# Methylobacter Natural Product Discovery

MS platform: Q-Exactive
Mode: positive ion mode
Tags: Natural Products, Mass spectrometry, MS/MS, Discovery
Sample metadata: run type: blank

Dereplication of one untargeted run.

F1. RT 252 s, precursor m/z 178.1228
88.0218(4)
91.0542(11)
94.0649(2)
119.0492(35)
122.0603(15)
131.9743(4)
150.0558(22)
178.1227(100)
Composition C11H16NO+; not identified further.
Possible structures for C11H16NO [M]+ (probability): [(E)-2-(4-hydroxyphenyl)ethenyl]-trimethylazanium, C[N+](C)(C)C=Cc1ccc(O)cc1, p=0.12 | trimethyl(phenacyl)azanium, C[N+](C)(C)CC(=O)c1ccccc1, p=0.10 | trimethyl-(4-methylbenzoyl)azanium, Cc1ccc(C(=O)[N+](C)(C)C)cc1, p=0.06 | (2-formylphenyl)methyl-trimethylazanium, C[N+](C)(C)Cc1ccccc1C=O, p=0.05 | not listed, p=0.67
Peaks: m/z 91.0542 C7H7+ (loss of C4H9NO) | m/z 94.0649 C6H8N+ (loss of C5H8O) | m/z 119.0492 C8H7O+ (loss of C3H9N) | m/z 122.0603 C7H8NO+ (loss of C4H8) | m/z 178.1227 C11H16NO+ precursor

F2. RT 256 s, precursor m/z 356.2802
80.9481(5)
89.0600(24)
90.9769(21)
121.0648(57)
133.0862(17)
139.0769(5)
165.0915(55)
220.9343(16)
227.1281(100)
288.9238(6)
Likely formula C20H34O4 ([M+NH4]+, ion C20H38NO4+).
Possible structures for C20H34O4 [M+NH4]+ (probability): CC(C)(C)CC(C)(C)c1ccc(OCCOCCOCCO)cc1, p=0.21 | CCCCCC(C)(C)c1ccc(OCCOCCOCCO)cc1, p=0.06 | not listed, p=0.73
Peaks: m/z 121.0648 C8H9O+ | m/z 139.0769 C8H11O2+ | m/z 165.0915 C10H13O2+ (loss of C10H25NO2) | m/z 227.1281 C12H19O4+ (loss of C8H19N)

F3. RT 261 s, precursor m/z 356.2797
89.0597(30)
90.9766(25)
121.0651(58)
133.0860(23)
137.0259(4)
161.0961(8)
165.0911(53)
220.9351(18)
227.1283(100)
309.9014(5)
Likely formula C20H34O4 ([M+NH4]+, ion C20H38NO4+).
Possible structures for C20H34O4 [M+NH4]+ (probability): CC(C)(C)CC(C)(C)c1ccc(OCCOCCOCCO)cc1, p=0.21 | CCCCCC(C)(C)c1ccc(OCCOCCOCCO)cc1, p=0.06 | not listed, p=0.73
Peaks: m/z 121.0651 C8H9O+ | m/z 161.0961 C11H13O+ (loss of C9H25NO3) | m/z 165.0911 C10H13O2+ (loss of C10H25NO2) | m/z 227.1283 C12H19O4+ (loss of C8H19N)

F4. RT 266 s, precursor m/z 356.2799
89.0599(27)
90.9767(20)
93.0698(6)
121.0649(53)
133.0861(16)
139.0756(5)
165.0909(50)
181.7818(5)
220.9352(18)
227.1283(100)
Likely formula C20H34O4 ([M+NH4]+, ion C20H38NO4+).
Possible structures for C20H34O4 [M+NH4]+ (probability): CC(C)(C)CC(C)(C)c1ccc(OCCOCCOCCO)cc1, p=0.21 | CCCCCC(C)(C)c1ccc(OCCOCCOCCO)cc1, p=0.06 | not listed, p=0.73
Peaks: m/z 93.0698 C7H9+ | m/z 121.0649 C8H9O+ | m/z 139.0756 C8H11O2+ | m/z 165.0909 C10H13O2+ (loss of C10H25NO2) | m/z 227.1283 C12H19O4+ (loss of C8H19N)

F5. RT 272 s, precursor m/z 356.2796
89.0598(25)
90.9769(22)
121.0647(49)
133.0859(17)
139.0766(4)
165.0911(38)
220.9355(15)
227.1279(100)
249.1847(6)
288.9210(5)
Likely formula C20H34O4 ([M+NH4]+, ion C20H38NO4+).
Possible structures for C20H34O4 [M+NH4]+ (probability): CC(C)(C)CC(C)(C)c1ccc(OCCOCCOCCO)cc1, p=0.21 | CCCCCC(C)(C)c1ccc(OCCOCCOCCO)cc1, p=0.06 | not listed, p=0.73
Peaks: m/z 121.0647 C8H9O+ | m/z 165.0911 C10H13O2+ (loss of C10H25NO2) | m/z 227.1279 C12H19O4+ (loss of C8H19N)

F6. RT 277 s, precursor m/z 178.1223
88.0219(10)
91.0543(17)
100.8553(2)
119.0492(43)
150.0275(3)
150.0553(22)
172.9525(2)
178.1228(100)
Composition C11H16NO+; not identified further.
Possible structures for C11H16NO [M]+ (probability): [(E)-2-(4-hydroxyphenyl)ethenyl]-trimethylazanium, C[N+](C)(C)C=Cc1ccc(O)cc1, p=0.12 | trimethyl(phenacyl)azanium, C[N+](C)(C)CC(=O)c1ccccc1, p=0.10 | trimethyl-(4-methylbenzoyl)azanium, Cc1ccc(C(=O)[N+](C)(C)C)cc1, p=0.06 | (2-formylphenyl)methyl-trimethylazanium, C[N+](C)(C)Cc1ccccc1C=O, p=0.05 | not listed, p=0.67
Peaks: m/z 91.0543 C7H7+ (loss of C4H9NO) | m/z 119.0492 C8H7O+ (loss of C3H9N) | m/z 178.1228 C11H16NO+ precursor

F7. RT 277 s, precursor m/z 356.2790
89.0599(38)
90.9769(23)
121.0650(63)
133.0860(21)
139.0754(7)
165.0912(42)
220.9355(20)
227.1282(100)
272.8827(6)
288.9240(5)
Likely formula C20H34O4 ([M+NH4]+, ion C20H38NO4+).
Possible structures for C20H34O4 [M+NH4]+ (probability): CC(C)(C)CC(C)(C)c1ccc(OCCOCCOCCO)cc1, p=0.21 | CCCCCC(C)(C)c1ccc(OCCOCCOCCO)cc1, p=0.06 | not listed, p=0.73
Peaks: m/z 121.0650 C8H9O+ | m/z 139.0754 C8H11O2+ | m/z 165.0912 C10H13O2+ (loss of C10H25NO2) | m/z 227.1282 C12H19O4+ (loss of C8H19N)

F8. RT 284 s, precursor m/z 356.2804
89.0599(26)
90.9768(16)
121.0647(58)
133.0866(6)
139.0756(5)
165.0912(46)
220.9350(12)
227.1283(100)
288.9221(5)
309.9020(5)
Likely formula C20H34O4 ([M+NH4]+, ion C20H38NO4+).
Possible structures for C20H34O4 [M+NH4]+ (probability): CC(C)(C)CC(C)(C)c1ccc(OCCOCCOCCO)cc1, p=0.21 | CCCCCC(C)(C)c1ccc(OCCOCCOCCO)cc1, p=0.06 | not listed, p=0.73
Peaks: m/z 121.0647 C8H9O+ | m/z 139.0756 C8H11O2+ | m/z 165.0912 C10H13O2+ (loss of C10H25NO2) | m/z 227.1283 C12H19O4+ (loss of C8H19N)

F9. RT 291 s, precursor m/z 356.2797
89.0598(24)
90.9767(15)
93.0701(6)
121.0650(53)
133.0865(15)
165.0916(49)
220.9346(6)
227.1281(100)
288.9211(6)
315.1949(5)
Likely formula C20H34O4 ([M+NH4]+, ion C20H38NO4+).
Possible structures for C20H34O4 [M+NH4]+ (probability): CC(C)(C)CC(C)(C)c1ccc(OCCOCCOCCO)cc1, p=0.21 | CCCCCC(C)(C)c1ccc(OCCOCCOCCO)cc1, p=0.06 | not listed, p=0.73
Peaks: m/z 93.0701 C7H9+ | m/z 121.0650 C8H9O+ | m/z 165.0916 C10H13O2+ (loss of C10H25NO2) | m/z 227.1281 C12H19O4+ (loss of C8H19N)

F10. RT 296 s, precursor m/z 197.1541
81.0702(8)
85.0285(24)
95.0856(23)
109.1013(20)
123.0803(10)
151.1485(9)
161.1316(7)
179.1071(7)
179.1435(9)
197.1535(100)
Composition C12H21O2+; not identified further.
Peaks: m/z 81.0702 C6H9+ (loss of C6H12O2) | m/z 85.0285 C4H5O2+ (loss of C8H16) | m/z 95.0856 C7H11+ (loss of C5H10O2) | m/z 109.1013 C8H13+ (loss of C4H8O2) | m/z 123.0803 C8H11O+ (loss of C4H10O) | m/z 151.1485 C11H19+ (loss of CH2O2) | m/z 161.1316 C12H17+ (loss of 2 H2O) | m/z 179.1435 C12H19O+ (loss of H2O) | m/z 197.1535 C12H21O2+ precursor

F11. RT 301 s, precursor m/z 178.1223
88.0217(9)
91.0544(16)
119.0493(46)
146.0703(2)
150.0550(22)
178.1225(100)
Composition C11H16NO+; not identified further.
Possible structures for C11H16NO [M]+ (probability): [(E)-2-(4-hydroxyphenyl)ethenyl]-trimethylazanium, C[N+](C)(C)C=Cc1ccc(O)cc1, p=0.12 | trimethyl(phenacyl)azanium, C[N+](C)(C)CC(=O)c1ccccc1, p=0.10 | trimethyl-(4-methylbenzoyl)azanium, Cc1ccc(C(=O)[N+](C)(C)C)cc1, p=0.06 | (2-formylphenyl)methyl-trimethylazanium, C[N+](C)(C)Cc1ccccc1C=O, p=0.05 | not listed, p=0.67
Peaks: m/z 91.0544 C7H7+ (loss of C4H9NO) | m/z 119.0493 C8H7O+ (loss of C3H9N) | m/z 178.1225 C11H16NO+ precursor

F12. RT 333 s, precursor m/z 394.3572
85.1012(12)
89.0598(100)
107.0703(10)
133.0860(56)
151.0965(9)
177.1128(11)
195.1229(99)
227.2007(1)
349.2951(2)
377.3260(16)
Likely formula C21H44O5 ([M+NH4]+, ion C21H48NO5+). Likely class: Organooxygen compounds.
Possible structures for C21H44O5 [M+NH4]+ (probability): 2-[2-[2-(2-tridecoxyethoxy)ethoxy]ethoxy]ethanol, CCCCCCCCCCCCCOCCOCCOCCOCCO, p=0.13 | 2-[2-[2-(2-tridecan-7-yloxyethoxy)ethoxy]ethoxy]ethanol, CCCCCCC(CCCCCC)OCCOCCOCCOCCO, p=0.06 | CCCCCCCCCCCC(C)OCCOCCOCCOCCO (in silico), p=0.04 | not listed, p=0.77
Peaks: m/z 85.1012 C6H13+ | m/z 107.0703 C4H11O3+ | m/z 151.0965 C6H15O4+ | m/z 195.1229 C8H19O5+ (loss of C13H29N) | m/z 377.3260 C21H45O5+ (loss of NH3)

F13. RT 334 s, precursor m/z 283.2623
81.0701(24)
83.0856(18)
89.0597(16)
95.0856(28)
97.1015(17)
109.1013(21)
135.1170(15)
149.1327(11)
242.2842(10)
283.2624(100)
Composition C18H35O2+; not identified further.
Peaks: m/z 81.0701 C6H9+ | m/z 83.0856 C6H11+ | m/z 95.0856 C7H11+ (loss of C11H24O2) | m/z 97.1015 C7H13+ (loss of C11H22O2) | m/z 109.1013 C8H13+ (loss of C10H22O2) | m/z 135.1170 C10H15+ (loss of C8H20O2) | m/z 149.1327 C11H17+ (loss of C7H18O2) | m/z 283.2624 C18H35O2+ precursor

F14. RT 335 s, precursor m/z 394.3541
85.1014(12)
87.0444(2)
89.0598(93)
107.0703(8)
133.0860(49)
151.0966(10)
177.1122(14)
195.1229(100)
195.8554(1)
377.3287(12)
Likely formula C21H44O5 ([M+NH4]+, ion C21H48NO5+). Likely class: Organooxygen compounds.
Possible structures for C21H44O5 [M+NH4]+ (probability): 2-[2-[2-(2-tridecoxyethoxy)ethoxy]ethoxy]ethanol, CCCCCCCCCCCCCOCCOCCOCCOCCO, p=0.13 | 2-[2-[2-(2-tridecan-7-yloxyethoxy)ethoxy]ethoxy]ethanol, CCCCCCC(CCCCCC)OCCOCCOCCOCCO, p=0.06 | CCCCCCCCCCCC(C)OCCOCCOCCOCCO (in silico), p=0.04 | not listed, p=0.77
Peaks: m/z 85.1014 C6H13+ | m/z 107.0703 C4H11O3+ | m/z 151.0966 C6H15O4+ | m/z 195.1229 C8H19O5+ (loss of C13H29N) | m/z 377.3287 C21H45O5+ (loss of NH3)

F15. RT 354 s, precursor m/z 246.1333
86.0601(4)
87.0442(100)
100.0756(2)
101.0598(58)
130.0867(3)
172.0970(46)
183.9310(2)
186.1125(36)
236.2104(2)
Likely formula C11H19NO5 ([M+H]+, ion C11H20NO5+). Likely class: Carboxylic acids and derivatives.
Possible structures for C11H19NO5 [M+H]+ (probability): CCC(=O)OCCN(CCOC(C)=O)C(C)=O (in silico), p=0.14 | CCC(=O)N(CCOC(C)=O)CCOC(C)=O (in silico), p=0.05 | not listed, p=0.81
Peaks: m/z 87.0442 C4H7O2+ (loss of C7H13NO3) | m/z 101.0598 C5H9O2+ (loss of C6H11NO3) | m/z 172.0970 C8H14NO3+ (loss of C3H6O2) | m/z 186.1125 C9H16NO3+ (loss of C2H4O2)

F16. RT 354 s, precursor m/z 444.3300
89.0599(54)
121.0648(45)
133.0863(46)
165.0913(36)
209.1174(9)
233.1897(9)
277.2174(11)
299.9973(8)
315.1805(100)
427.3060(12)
Likely formula C24H42O6 ([M+NH4]+, ion C24H46NO6+). Likely class: Benzene and substituted derivatives.
Possible structures for C24H42O6 [M+NH4]+ (probability): CC(C)(C)CC(C)(C)c1ccc(OCCOCCOCCOCCOCCO)cc1, p=0.59 | not listed, p=0.41
Peaks: m/z 121.0648 C8H9O+ | m/z 165.0913 C10H13O2+ | m/z 209.1174 C12H17O3+ | m/z 233.1897 C16H25O+ | m/z 315.1805 C16H27O6+ (loss of C8H19N) | m/z 427.3060 C24H43O6+ (loss of NH3)

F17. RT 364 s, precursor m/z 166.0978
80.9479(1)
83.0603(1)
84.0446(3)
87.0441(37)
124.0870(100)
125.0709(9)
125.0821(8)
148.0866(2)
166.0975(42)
Likely formula C8H11N3O ([M+H]+, ion C8H12N3O+).
Possible structures for C8H11N3O [M+H]+ (probability): N-(2,5-dimethylpyrimidin-4-yl)acetamide, CC(=O)Nc1nc(C)ncc1C (in silico), p=0.07 | N-(4,6-dimethylpyrimidin-2-yl)acetamide, CC(=O)Nc1nc(C)cc(C)n1, p=0.05 | not listed, p=0.88
Peaks: m/z 124.0870 C6H10N3+ (loss of C2H2O) | m/z 125.0709 C6H9N2O+ (loss of C2H3N) | m/z 166.0975 C8H12N3O+ precursor

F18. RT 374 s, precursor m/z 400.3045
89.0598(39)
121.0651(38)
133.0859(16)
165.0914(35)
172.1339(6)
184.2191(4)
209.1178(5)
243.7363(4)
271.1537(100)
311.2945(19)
Composition C22H42NO5+; not identified further. Likely class: Benzene and substituted derivatives.
Peaks: m/z 121.0651 C8H9O+ | m/z 165.0914 C10H13O2+ | m/z 172.1339 C9H18NO2+ | m/z 209.1178 C12H17O3+ (loss of C10H25NO2) | m/z 271.1537 C14H23O5+ (loss of C8H19N) | m/z 311.2945 C20H39O2+ (loss of C2H3NO3)

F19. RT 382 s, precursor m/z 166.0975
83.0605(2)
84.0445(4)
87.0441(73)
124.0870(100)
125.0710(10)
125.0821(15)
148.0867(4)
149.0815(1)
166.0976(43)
Likely formula C8H11N3O ([M+H]+, ion C8H12N3O+).
Possible structures for C8H11N3O [M+H]+ (probability): N-(2,5-dimethylpyrimidin-4-yl)acetamide, CC(=O)Nc1nc(C)ncc1C (in silico), p=0.07 | N-(4,6-dimethylpyrimidin-2-yl)acetamide, CC(=O)Nc1nc(C)cc(C)n1, p=0.05 | not listed, p=0.88
Peaks: m/z 124.0870 C6H10N3+ (loss of C2H2O) | m/z 125.0710 C6H9N2O+ (loss of C2H3N) | m/z 148.0867 C8H10N3+ (loss of H2O) | m/z 166.0976 C8H12N3O+ precursor

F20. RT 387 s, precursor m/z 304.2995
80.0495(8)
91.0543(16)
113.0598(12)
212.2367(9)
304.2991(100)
Composition C21H38N+; not identified further. Likely class: Benzene and substituted derivatives.
Peaks: m/z 80.0495 C5H6N+ | m/z 91.0543 C7H7+ | m/z 212.2367 C14H30N+ (loss of C7H8) | m/z 304.2991 C21H38N+ precursor

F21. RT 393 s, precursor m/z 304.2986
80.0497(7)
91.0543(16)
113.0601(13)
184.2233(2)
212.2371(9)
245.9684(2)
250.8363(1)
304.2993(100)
Benzododecinium, CCCCCCCCCCCC[N+](C)(C)Cc1ccccc1 or a close isomer (C21H38N, [M]+). Likely class: Benzene and substituted derivatives.
Possible structures for C21H38N [M]+ (probability): Benzododecinium, CCCCCCCCCCCC[N+](C)(C)Cc1ccccc1, p=0.92 | not listed, p=0.08
Peaks: m/z 80.0497 C5H6N+ | m/z 91.0543 C7H7+ | m/z 212.2371 C14H30N+ (loss of C7H8) | m/z 304.2993 C21H38N+ precursor

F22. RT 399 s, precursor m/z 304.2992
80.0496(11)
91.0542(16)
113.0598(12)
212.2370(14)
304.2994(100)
Composition C21H38N+; not identified further. Likely class: Benzene and substituted derivatives.
Peaks: m/z 80.0496 C5H6N+ | m/z 91.0542 C7H7+ | m/z 212.2370 C14H30N+ (loss of C7H8) | m/z 304.2994 C21H38N+ precursor

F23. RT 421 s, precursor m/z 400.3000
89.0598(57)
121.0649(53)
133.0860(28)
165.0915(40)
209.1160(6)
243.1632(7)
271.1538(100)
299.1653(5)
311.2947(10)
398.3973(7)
Not annotated.

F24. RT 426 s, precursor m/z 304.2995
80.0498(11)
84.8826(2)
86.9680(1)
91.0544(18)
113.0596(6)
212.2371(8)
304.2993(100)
Benzododecinium, CCCCCCCCCCCC[N+](C)(C)Cc1ccccc1 or a close isomer (C21H38N, [M]+).
Possible structures for C21H38N [M]+ (probability): Benzododecinium, CCCCCCCCCCCC[N+](C)(C)Cc1ccccc1, p=0.93 | not listed, p=0.07
Peaks: m/z 80.0498 C5H6N+ | m/z 91.0544 C7H7+ | m/z 212.2371 C14H30N+ (loss of C7H8) | m/z 304.2993 C21H38N+ precursor

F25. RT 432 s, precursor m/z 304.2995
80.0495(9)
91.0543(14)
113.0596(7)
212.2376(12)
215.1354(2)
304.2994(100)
Composition C21H38N+; not identified further. Likely class: Benzene and substituted derivatives.
Peaks: m/z 80.0495 C5H6N+ | m/z 91.0543 C7H7+ | m/z 212.2376 C14H30N+ (loss of C7H8) | m/z 304.2994 C21H38N+ precursor

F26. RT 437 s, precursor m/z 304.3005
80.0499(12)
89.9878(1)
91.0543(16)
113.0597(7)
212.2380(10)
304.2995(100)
Composition C21H38N+; not identified further. Likely class: Benzene and substituted derivatives.
Peaks: m/z 80.0499 C5H6N+ | m/z 91.0543 C7H7+ | m/z 212.2380 C14H30N+ (loss of C7H8) | m/z 304.2995 C21H38N+ precursor

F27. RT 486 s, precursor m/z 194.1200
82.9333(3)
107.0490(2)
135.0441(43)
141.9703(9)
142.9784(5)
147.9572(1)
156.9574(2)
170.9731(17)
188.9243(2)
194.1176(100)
Composition C11H16NO2+; not identified further.
Peaks: m/z 107.0490 C7H7O+ (loss of C4H9NO) | m/z 135.0441 C8H7O2+ (loss of C3H9N) | m/z 194.1176 C11H16NO2+ precursor

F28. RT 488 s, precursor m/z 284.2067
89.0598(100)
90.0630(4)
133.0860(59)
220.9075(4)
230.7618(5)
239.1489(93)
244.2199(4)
Likely formula C12H26O6 ([M+NH4]+, ion C12H30NO6+). Likely class: Organooxygen compounds.
Possible structures for C12H26O6 [M+NH4]+ (probability): 3,6,9,12,15-Pentaoxaheptadecan-1-ol, CCOCCOCCOCCOCCOCCO, p=0.33 | not listed, p=0.67
Peaks: m/z 89.0598 C4H9O2+ (loss of C8H21NO4) | m/z 133.0860 C6H13O3+ (loss of C6H17NO3) | m/z 239.1489 C10H23O6+ (loss of C2H7N)

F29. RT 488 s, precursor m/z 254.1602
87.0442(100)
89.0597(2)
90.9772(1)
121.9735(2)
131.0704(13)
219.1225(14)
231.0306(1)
Likely formula C10H20O6 ([M+NH4]+, ion C10H24NO6+).
Possible structures for C10H20O6 [M+NH4]+ (probability): O=CCOCCOCCOCCOCCO, p=0.07 | 2-[2-[2-(2-hydroxyethoxy)ethoxy]ethoxy]ethyl acetate, CC(=O)OCCOCCOCCOCCO (in silico), p=0.03 | not listed, p=0.90
Peaks: m/z 87.0442 C4H7O2+ (loss of C6H17NO4) | m/z 131.0704 C6H11O3+ (loss of C4H13NO3) | m/z 219.1225 C10H19O5+ (loss of H2O + NH3)

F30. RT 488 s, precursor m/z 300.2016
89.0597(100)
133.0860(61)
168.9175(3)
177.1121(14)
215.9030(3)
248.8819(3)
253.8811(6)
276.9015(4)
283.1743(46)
Hexaethylene glycol, OCCOCCOCCOCCOCCOCCO or a close isomer (C12H26O7, [M+NH4]+).
Possible structures for C12H26O7 [M+NH4]+ (probability): Hexaethylene glycol, OCCOCCOCCOCCOCCOCCO, p=0.47 | not listed, p=0.53
Peaks: m/z 89.0597 C4H9O2+ | m/z 133.0860 C6H13O3+ (loss of C6H17NO4) | m/z 283.1743 C12H27O7+ (loss of NH3)

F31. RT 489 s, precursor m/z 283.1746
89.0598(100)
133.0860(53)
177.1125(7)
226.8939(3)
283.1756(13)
C12H26O7, seen as [M+H]+; assigned to Hexaethylene glycol, OCCOCCOCCOCCOCCOCCO. Likely class: Organooxygen compounds.
Possible structures for C12H26O7 [M+H]+ (probability): Hexaethylene glycol, OCCOCCOCCOCCOCCOCCO, p=0.94 | not listed, p=0.06
Peaks: m/z 89.0598 C4H9O2+ (*CCOCCO) | m/z 133.0860 C6H13O3+ (*CCOCCOCCO) | m/z 177.1125 C8H17O4+ (*CCOCCOCCOCCO) | m/z 283.1756 C12H27O7+ precursor

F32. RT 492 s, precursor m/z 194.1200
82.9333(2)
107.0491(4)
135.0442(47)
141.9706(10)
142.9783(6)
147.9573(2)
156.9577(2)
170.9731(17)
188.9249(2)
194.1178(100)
Composition C11H16NO2+; not identified further.
Peaks: m/z 107.0491 C7H7O+ (loss of C4H9NO) | m/z 135.0442 C8H7O2+ (loss of C3H9N) | m/z 194.1178 C11H16NO2+ precursor

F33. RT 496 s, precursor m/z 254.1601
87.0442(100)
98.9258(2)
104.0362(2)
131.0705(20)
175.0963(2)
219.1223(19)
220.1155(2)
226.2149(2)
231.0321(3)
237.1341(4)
Likely formula C10H20O6 ([M+NH4]+, ion C10H24NO6+).
Possible structures for C10H20O6 [M+NH4]+ (probability): O=CCOCCOCCOCCOCCO, p=0.07 | 2-[2-[2-(2-hydroxyethoxy)ethoxy]ethoxy]ethyl acetate, CC(=O)OCCOCCOCCOCCO (in silico), p=0.03 | not listed, p=0.90
Peaks: m/z 87.0442 C4H7O2+ (loss of C6H17NO4) | m/z 131.0705 C6H11O3+ (loss of C4H13NO3) | m/z 219.1223 C10H19O5+ (loss of H2O + NH3)

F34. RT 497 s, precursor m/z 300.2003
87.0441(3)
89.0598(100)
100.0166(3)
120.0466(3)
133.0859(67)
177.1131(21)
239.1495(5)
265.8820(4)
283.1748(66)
Hexaethylene glycol, OCCOCCOCCOCCOCCOCCO or a close isomer (C12H26O7, [M+NH4]+). Likely class: Organooxygen compounds.
Possible structures for C12H26O7 [M+NH4]+ (probability): Hexaethylene glycol, OCCOCCOCCOCCOCCOCCO, p=0.47 | not listed, p=0.53
Peaks: m/z 89.0598 C4H9O2+ | m/z 133.0859 C6H13O3+ (loss of C6H17NO4) | m/z 239.1495 C10H23O6+ (loss of C2H7NO) | m/z 283.1748 C12H27O7+ (loss of NH3)

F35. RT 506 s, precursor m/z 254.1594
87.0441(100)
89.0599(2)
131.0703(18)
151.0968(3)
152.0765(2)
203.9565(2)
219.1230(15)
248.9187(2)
Likely formula C10H20O6 ([M+NH4]+, ion C10H24NO6+).
Possible structures for C10H20O6 [M+NH4]+ (probability): O=CCOCCOCCOCCOCCO, p=0.07 | 2-[2-[2-(2-hydroxyethoxy)ethoxy]ethoxy]ethyl acetate, CC(=O)OCCOCCOCCOCCO (in silico), p=0.03 | not listed, p=0.90
Peaks: m/z 87.0441 C4H7O2+ (loss of C6H17NO4) | m/z 131.0703 C6H11O3+ (loss of C4H13NO3) | m/z 219.1230 C10H19O5+ (loss of H2O + NH3)

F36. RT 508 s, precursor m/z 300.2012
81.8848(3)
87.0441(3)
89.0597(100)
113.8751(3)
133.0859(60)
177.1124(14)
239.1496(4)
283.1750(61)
Hexaethylene glycol, OCCOCCOCCOCCOCCOCCO or a close isomer (C12H26O7, [M+NH4]+). Likely class: Organooxygen compounds.
Possible structures for C12H26O7 [M+NH4]+ (probability): Hexaethylene glycol, OCCOCCOCCOCCOCCOCCO, p=0.47 | not listed, p=0.53
Peaks: m/z 89.0597 C4H9O2+ | m/z 133.0859 C6H13O3+ (loss of C6H17NO4) | m/z 239.1496 C10H23O6+ (loss of C2H7NO) | m/z 283.1750 C12H27O7+ (loss of NH3)

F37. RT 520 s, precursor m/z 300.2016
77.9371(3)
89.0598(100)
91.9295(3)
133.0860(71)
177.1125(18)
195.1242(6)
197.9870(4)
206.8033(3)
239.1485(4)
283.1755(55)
Hexaethylene glycol, OCCOCCOCCOCCOCCOCCO or a close isomer (C12H26O7, [M+NH4]+). Likely class: Organooxygen compounds.
Possible structures for C12H26O7 [M+NH4]+ (probability): Hexaethylene glycol, OCCOCCOCCOCCOCCOCCO, p=0.47 | not listed, p=0.53
Peaks: m/z 89.0598 C4H9O2+ | m/z 133.0860 C6H13O3+ (loss of C6H17NO4) | m/z 195.1242 C8H19O5+ (loss of C4H11NO2) | m/z 283.1755 C12H27O7+ (loss of NH3)

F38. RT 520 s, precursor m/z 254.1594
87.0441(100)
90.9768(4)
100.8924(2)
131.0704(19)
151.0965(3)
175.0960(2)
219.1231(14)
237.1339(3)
Likely formula C10H20O6 ([M+NH4]+, ion C10H24NO6+).
Possible structures for C10H20O6 [M+NH4]+ (probability): O=CCOCCOCCOCCOCCO, p=0.07 | 2-[2-[2-(2-hydroxyethoxy)ethoxy]ethoxy]ethyl acetate, CC(=O)OCCOCCOCCOCCO (in silico), p=0.03 | not listed, p=0.90
Peaks: m/z 87.0441 C4H7O2+ (loss of C6H17NO4) | m/z 131.0704 C6H11O3+ (loss of C4H13NO3) | m/z 219.1231 C10H19O5+ (loss of H2O + NH3)
